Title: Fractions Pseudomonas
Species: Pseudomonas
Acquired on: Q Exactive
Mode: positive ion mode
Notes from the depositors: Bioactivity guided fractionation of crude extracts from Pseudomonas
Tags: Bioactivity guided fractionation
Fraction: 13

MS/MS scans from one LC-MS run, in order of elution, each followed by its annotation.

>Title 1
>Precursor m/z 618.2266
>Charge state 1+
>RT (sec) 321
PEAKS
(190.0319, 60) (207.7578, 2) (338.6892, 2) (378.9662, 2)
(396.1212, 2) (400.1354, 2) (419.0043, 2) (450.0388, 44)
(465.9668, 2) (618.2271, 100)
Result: No confident match or formula.

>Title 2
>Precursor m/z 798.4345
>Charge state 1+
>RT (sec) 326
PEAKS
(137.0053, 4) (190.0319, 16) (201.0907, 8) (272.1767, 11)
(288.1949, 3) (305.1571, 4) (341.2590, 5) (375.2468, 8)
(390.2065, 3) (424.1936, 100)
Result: No confident match or formula.

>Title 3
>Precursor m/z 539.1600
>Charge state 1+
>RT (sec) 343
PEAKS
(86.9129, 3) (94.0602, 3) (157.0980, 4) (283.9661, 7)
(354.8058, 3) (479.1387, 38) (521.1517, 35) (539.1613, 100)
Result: Unknown.
